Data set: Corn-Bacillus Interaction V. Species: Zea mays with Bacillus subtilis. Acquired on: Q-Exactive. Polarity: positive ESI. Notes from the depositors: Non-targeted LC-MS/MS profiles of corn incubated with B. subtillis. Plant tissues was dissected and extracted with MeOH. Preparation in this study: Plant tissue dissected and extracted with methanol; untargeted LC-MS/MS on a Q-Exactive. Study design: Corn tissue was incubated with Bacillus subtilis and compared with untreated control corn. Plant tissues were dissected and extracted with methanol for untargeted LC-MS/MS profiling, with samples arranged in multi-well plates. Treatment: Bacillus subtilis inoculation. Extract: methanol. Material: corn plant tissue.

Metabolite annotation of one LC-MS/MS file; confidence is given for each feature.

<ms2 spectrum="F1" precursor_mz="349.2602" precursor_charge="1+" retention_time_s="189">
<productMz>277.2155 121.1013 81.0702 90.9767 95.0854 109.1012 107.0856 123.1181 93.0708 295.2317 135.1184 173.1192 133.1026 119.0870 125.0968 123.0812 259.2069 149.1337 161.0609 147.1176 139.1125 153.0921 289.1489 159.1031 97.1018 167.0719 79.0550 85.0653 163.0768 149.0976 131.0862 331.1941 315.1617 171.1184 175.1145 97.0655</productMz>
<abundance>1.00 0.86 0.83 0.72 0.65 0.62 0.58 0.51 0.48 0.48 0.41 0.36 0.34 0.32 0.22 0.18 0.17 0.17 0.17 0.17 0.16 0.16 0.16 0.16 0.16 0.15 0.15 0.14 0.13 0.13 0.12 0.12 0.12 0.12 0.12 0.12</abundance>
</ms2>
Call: C18H37O6+; most likely C18H36O6 as [M+H]+. No structure assigned.
Peaks: 79.0550: C6H7+; 81.0702: C6H9+; 85.0653: C5H9O+; 93.0708: C7H9+; 95.0854: C7H11+; 97.0655: C6H9O+; 97.1018: C7H13+; 107.0856: C8H11+; 109.1012: C8H13+; 121.1013: C9H13+; 123.0812: C8H11O+; 125.0968: C8H13O+; 131.0862: C10H11+; 139.1125: C9H15O+; 147.1176: C11H15+; 259.2069: C18H27O+; 277.2155: C18H29O2+
Ranked candidates for C18H36O6 [M+H]+: 9,10,12,13-Tetrahydroxyoctadecanoic acid, CCCCCC(O)C(O)CC(O)C(O)CCCCCCCC(=O)O: 0.19; O=C(O)CCCCCCCC(O)CCC(O)C(O)CCCCCO (in silico): 0.05; other: 0.76

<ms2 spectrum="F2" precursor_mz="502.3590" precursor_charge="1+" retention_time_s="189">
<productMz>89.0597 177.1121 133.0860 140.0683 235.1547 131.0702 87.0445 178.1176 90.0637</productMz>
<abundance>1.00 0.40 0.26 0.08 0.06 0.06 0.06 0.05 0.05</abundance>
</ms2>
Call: C23H52NO10+; most likely C23H48O10 as [M+NH4]+. No structure assigned.
Peaks: 87.0445: C4H7O2+; 89.0597: C4H9O2+; 131.0702: C6H11O3+; 133.0860: C6H13O3+; 177.1121: C8H17O4+; 235.1547: C11H23O5+
Ranked candidates for C23H48O10 [M+NH4]+: CC(CO)OCC(C)OCC(C)OCC(C)OCC(C)OCCOCCOCCOCCO (in silico): 0.09; CC(O)COC(C)COC(C)COC(C)COC(C)COCCOCCOCCOCCO (in silico): 0.08; other: 0.83

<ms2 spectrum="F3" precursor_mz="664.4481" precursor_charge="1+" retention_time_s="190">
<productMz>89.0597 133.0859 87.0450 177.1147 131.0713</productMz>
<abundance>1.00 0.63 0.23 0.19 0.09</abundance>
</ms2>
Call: C30H66NO14+; most likely C30H62O14 as [M+NH4]+. No structure assigned.
Peaks: 87.0450: C4H7O2+; 89.0597: C4H9O2+; 131.0713: C6H11O3+; 133.0859: C6H13O3+; 177.1147: C11H15NO+•

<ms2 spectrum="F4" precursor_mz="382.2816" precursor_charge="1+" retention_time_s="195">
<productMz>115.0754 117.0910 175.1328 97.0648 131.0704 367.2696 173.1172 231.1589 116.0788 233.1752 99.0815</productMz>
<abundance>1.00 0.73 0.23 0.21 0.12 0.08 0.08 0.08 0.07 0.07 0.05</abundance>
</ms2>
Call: C18H40NO7+; most likely C18H36O7 as [M+NH4]+. No structure assigned.
Peaks: 97.0648: C6H9O+; 99.0815: C6H11O+; 115.0754: C6H11O2+; 117.0910: C6H13O2+; 131.0704: C6H11O3+; 173.1172: C9H17O3+; 175.1328: C9H19O3+; 233.1752: C12H25O4+
Ranked candidates for C18H36O7 [M+NH4]+: CC(O)COC(C)COC(C)COC(C)COC(C)COCC1CO1 (in silico): 0.07; CC(O)COC(C)COCC(C)OCC(C)OCC1COC(C)(C)O1: 0.04; CC(=O)COCC(C)OCC(C)OCC(C)OCC(C)OCC(C)O (in silico): 0.03; other: 0.86

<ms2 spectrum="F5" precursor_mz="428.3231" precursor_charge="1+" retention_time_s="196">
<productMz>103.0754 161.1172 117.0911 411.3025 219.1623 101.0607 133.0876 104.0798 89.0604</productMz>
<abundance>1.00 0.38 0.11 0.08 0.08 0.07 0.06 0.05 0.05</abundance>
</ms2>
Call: C20H46NO8+; most likely C20H42O8 as [M+NH4]+. No structure assigned. Likely class: Glycerolipids.
Peaks: 89.0604: C4H9O2+; 101.0607: C5H9O2+; 103.0754: C5H11O2+; 117.0911: C6H13O2+; 161.1172: C8H17O3+

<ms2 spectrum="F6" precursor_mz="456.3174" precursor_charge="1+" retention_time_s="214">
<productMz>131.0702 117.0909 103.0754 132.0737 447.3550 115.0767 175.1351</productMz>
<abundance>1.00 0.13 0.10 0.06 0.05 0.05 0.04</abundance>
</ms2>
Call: C21H46NO9+; most likely C21H42O9 as [M+NH4]+. No structure assigned.
Peaks: 103.0754: C5H11O2+; 117.0909: C6H13O2+; 131.0702: C6H11O3+
Ranked candidates for C21H42O9 [M+NH4]+: CC(O)COC(C)COC(C)COC(C)COC(C)COC(C)COC(C)C(=O)O (in silico): 0.19; CC(O)COC(C)COC(C)COC(C)COC(C)COC(C)COCCC(=O)O: 0.08; other: 0.73

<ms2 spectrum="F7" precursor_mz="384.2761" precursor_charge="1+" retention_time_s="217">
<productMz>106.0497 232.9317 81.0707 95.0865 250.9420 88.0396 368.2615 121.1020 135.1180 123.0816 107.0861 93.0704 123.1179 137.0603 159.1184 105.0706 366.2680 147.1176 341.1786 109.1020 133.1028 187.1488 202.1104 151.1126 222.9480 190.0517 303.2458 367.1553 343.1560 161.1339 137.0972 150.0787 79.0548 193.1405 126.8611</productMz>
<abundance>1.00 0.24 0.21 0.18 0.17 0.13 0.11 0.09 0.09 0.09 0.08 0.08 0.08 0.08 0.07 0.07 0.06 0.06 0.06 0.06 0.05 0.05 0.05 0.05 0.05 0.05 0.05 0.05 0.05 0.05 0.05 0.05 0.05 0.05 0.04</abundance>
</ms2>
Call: Best formula C21H37NO5 as [M+H]+; not identified further.
Peaks: 79.0548: C6H7+; 81.0707: C6H9+; 88.0396: C3H6NO2+; 93.0704: C7H9+; 95.0865: C7H11+; 105.0706: C8H9+; 106.0497: C3H8NO3+; 107.0861: C8H11+; 109.1020: C8H13+; 121.1020: C9H13+; 123.1179: C9H15+; 137.0603: C8H9O2+; 147.1176: C11H15+; 151.1126: C10H15O+; 187.1488: C14H19+

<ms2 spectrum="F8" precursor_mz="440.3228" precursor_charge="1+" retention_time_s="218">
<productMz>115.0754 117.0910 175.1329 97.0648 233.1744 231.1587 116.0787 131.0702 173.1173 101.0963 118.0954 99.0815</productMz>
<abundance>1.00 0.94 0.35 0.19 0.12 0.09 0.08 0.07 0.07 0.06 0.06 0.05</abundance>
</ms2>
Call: C21H46NO8+; most likely C21H42O8 as [M+NH4]+. No structure assigned.
Peaks: 97.0648: C6H9O+; 99.0815: C6H11O+; 101.0963: C6H13O+; 115.0754: C6H11O2+; 117.0910: C6H13O2+; 131.0702: C6H11O3+; 173.1173: C9H17O3+; 175.1329: C9H19O3+; 231.1587: C12H23O4+; 233.1744: C12H25O4+
Ranked candidates for C21H42O8 [M+NH4]+: CC(O)COC(C)COC(C)COC(C)COC(C)COC(C)COCC1CO1 (in silico): 0.13; other: 0.87

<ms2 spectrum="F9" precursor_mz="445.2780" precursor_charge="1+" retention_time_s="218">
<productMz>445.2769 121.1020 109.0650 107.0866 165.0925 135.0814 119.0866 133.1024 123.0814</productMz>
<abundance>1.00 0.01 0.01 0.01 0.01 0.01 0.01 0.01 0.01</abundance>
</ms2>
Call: C21H42NaO8+; most likely C21H42O8 as [M+Na]+. No structure assigned. Another ion of the same compound would help confirm this.
Peaks: 107.0866: C8H11+; 109.0650: C7H9O+; 121.1020: C9H13+; 123.0814: C8H11O+; 135.0814: C9H11O+; 445.2769: C21H42NaO8+ precursor

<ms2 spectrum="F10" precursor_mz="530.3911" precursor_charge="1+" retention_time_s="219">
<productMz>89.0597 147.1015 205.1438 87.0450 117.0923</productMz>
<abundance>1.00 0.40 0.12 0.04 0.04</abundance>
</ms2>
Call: C25H56NO10+; most likely C25H52O10 as [M+NH4]+. No structure assigned.
Peaks: 87.0450: C4H7O2+; 89.0597: C4H9O2+; 147.1015: C7H15O3+; 205.1438: C10H21O4+
Ranked candidates for C25H52O10 [M+NH4]+: CC(CO)OCC(C)OCC(C)OCC(C)OCC(C)OCC(C)OCC(C)OCCOCCO (in silico): 0.08; COCC(O)COC(C)COC(C)COC(C)COC(C)COC(C)COC(C)COC(C)CO: 0.03; other: 0.89

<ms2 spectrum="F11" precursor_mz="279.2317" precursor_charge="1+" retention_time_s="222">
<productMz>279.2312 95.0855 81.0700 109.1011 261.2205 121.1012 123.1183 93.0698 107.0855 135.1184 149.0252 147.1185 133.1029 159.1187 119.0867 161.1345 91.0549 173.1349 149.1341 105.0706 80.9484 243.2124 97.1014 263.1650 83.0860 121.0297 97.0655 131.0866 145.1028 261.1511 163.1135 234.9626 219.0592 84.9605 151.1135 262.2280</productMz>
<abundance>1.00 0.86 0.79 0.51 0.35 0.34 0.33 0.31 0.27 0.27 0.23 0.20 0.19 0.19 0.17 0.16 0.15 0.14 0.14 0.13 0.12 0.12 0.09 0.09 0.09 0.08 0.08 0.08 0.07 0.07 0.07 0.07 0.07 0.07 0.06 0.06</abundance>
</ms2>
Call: Ion formula C18H31O2+; adduct and structure open. May be an in-source fragment.
Peaks: 81.0700: C6H9+; 83.0860: C6H11+; 91.0549: C7H7+; 93.0698: C7H9+; 95.0855: C7H11+; 97.0655: C6H9O+; 97.1014: C7H13+; 105.0706: C8H9+; 107.0855: C8H11+; 109.1011: C8H13+; 121.1012: C9H13+; 131.0866: C10H11+; 261.2205: C18H29O+; 279.2312: C18H31O2+ precursor

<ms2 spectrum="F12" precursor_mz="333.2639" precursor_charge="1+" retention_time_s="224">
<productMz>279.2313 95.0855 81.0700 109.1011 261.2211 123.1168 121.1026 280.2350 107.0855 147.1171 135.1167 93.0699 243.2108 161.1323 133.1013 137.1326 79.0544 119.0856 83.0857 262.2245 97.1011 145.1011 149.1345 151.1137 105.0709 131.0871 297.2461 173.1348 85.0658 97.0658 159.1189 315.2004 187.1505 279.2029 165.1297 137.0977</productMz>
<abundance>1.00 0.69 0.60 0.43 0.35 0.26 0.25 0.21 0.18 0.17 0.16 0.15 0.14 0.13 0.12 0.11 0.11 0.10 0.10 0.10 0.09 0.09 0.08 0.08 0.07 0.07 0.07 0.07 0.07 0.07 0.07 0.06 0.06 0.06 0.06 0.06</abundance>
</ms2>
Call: C18H37O5+; most likely C18H36O5 as [M+H]+. No structure assigned. Likely class: Fatty Acyls.
Peaks: 79.0544: C6H7+; 81.0700: C6H9+; 83.0857: C6H11+; 85.0658: C5H9O+; 93.0699: C7H9+; 95.0855: C7H11+; 97.0658: C6H9O+; 97.1011: C7H13+; 105.0709: C8H9+; 107.0855: C8H11+; 109.1011: C8H13+; 119.0856: C9H11+; 123.1168: C9H15+; 133.1013: C10H13+; 135.1167: C10H15+; 137.1326: C10H17+; 145.1011: C11H13+; 147.1171: C11H15+; 161.1323: C12H17+; 243.2108: C18H27+; 261.2211: C18H29O+; 279.2313: C18H31O2+

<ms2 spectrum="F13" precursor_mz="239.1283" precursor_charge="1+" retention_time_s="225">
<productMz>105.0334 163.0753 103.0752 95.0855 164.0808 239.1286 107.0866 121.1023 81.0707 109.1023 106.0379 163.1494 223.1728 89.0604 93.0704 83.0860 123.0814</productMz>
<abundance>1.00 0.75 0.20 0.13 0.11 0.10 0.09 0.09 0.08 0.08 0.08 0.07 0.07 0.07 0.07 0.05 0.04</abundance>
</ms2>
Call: C13H19O4+; most likely C13H18O4 as [M+H]+. No structure assigned.
Peaks: 81.0707: C6H9+; 83.0860: C6H11+; 89.0604: C4H9O2+; 93.0704: C7H9+; 95.0855: C7H11+; 103.0752: C5H11O2+; 105.0334: C7H5O+; 107.0866: C8H11+; 123.0814: C8H11O+; 163.0753: C10H11O2+; 239.1286: C13H19O4+ precursor

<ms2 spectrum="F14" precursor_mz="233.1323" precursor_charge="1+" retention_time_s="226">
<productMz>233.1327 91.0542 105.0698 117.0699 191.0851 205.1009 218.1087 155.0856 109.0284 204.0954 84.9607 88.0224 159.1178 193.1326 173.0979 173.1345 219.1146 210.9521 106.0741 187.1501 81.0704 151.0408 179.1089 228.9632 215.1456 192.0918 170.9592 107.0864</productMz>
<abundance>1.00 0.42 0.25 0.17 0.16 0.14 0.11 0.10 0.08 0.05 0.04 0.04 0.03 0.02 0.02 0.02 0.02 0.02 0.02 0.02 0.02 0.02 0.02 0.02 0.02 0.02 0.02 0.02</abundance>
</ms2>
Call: Ion formula C18H17+; adduct and structure open.
Peaks: 81.0704: C6H9+; 91.0542: C7H7+; 105.0698: C8H9+; 107.0864: C8H11+; 117.0699: C9H9+; 155.0856: C12H11+; 191.0851: C15H11+; 205.1009: C16H13+; 218.1087: C17H14+•; 233.1327: C18H17+ precursor
Ranked candidates: C=CC=C1c2ccccc2CCc2ccccc21 as [M+H]+: 0.11; OCCC=C1c2ccccc2CCc2ccccc21 as [M+H-H2O]+: 0.03; other: 0.86

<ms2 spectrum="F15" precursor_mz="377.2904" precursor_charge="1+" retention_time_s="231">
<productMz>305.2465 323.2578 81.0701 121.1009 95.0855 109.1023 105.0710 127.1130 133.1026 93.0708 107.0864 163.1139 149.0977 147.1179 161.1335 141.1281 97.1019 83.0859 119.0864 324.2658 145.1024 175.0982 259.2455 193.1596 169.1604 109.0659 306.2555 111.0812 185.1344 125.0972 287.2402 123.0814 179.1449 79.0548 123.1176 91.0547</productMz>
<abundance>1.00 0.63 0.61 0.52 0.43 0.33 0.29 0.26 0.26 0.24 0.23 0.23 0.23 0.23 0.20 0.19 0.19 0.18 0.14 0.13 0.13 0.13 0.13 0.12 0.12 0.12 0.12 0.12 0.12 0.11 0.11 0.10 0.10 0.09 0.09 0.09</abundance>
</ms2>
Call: Ion formula C20H41O6+; adduct and structure open. Likely class: Fatty Acyls.
Peaks: 79.0548: C6H7+; 81.0701: C6H9+; 83.0859: C6H11+; 91.0547: C7H7+; 93.0708: C7H9+; 95.0855: C7H11+; 97.1019: C7H13+; 105.0710: C8H9+; 107.0864: C8H11+; 109.0659: C7H9O+; 111.0812: C7H11O+; 119.0864: C9H11+; 121.1009: C9H13+; 123.0814: C8H11O+; 123.1176: C9H15+; 125.0972: C8H13O+; 141.1281: C9H17O+; 147.1179: C11H15+; 161.1335: C12H17+; 193.1596: C13H21O+; 305.2465: C20H33O2+; 306.2555: C20H34O2+•; 323.2578: C20H35O3+

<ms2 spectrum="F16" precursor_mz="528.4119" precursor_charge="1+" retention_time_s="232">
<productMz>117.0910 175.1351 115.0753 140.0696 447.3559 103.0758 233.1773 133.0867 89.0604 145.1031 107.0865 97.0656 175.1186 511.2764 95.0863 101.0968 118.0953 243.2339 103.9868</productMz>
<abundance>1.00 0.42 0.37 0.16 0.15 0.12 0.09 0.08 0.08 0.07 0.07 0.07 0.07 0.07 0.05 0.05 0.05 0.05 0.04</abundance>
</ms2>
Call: Ion formula C26H58NO9+; adduct and structure open.
Peaks: 89.0604: C4H9O2+; 95.0863: C7H11+; 97.0656: C6H9O+; 101.0968: C6H13O+; 103.0758: C5H11O2+; 107.0865: C8H11+; 115.0753: C6H11O2+; 117.0910: C6H13O2+; 133.0867: C6H13O3+; 175.1351: C12H17N+•

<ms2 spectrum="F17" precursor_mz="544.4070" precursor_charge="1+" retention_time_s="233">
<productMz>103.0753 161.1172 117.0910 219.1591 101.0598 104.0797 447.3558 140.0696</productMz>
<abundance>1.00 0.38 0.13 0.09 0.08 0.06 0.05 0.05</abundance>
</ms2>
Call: C26H58NO10+; most likely C26H54O10 as [M+NH4]+. No structure assigned.
Peaks: 101.0598: C5H9O2+; 103.0753: C5H11O2+; 117.0910: C6H13O2+; 161.1172: C8H17O3+; 219.1591: C11H23O4+
Ranked candidates for C26H54O10 [M+NH4]+: CC(O)COC(C)COC(C)COC(C)COC(C)COC(C)COC(C)COC(C)COCCO (in silico): 0.13; CC(CO)OCC(C)OCC(C)OCC(C)OCC(C)OCC(C)OCC(C)OCC(C)OCCO (in silico): 0.08; other: 0.79

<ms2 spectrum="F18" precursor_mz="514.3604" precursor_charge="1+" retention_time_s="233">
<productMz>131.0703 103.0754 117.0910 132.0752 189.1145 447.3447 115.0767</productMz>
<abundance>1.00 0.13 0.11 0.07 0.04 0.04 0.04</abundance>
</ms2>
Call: C24H52NO10+; most likely C24H48O10 as [M+NH4]+. No structure assigned. Likely class: Organooxygen compounds.
Peaks: 103.0754: C5H11O2+; 117.0910: C6H13O2+; 131.0703: C6H11O3+
Ranked candidates for C24H48O10 [M+NH4]+: CC(O)COC(C)COC(C)COC(C)COC(C)COC(C)COC(C)COC(C)C(=O)O (in silico): 0.13; CC(O)COC(C)COC(C)COC(C)COC(C)COC(C)COC(C)COCCC(=O)O: 0.10; CC(O)COC(C)COC(C)COC(C)C(=O)OC(C)COC(C)COC(C)COC(C)CO: 0.04; other: 0.73
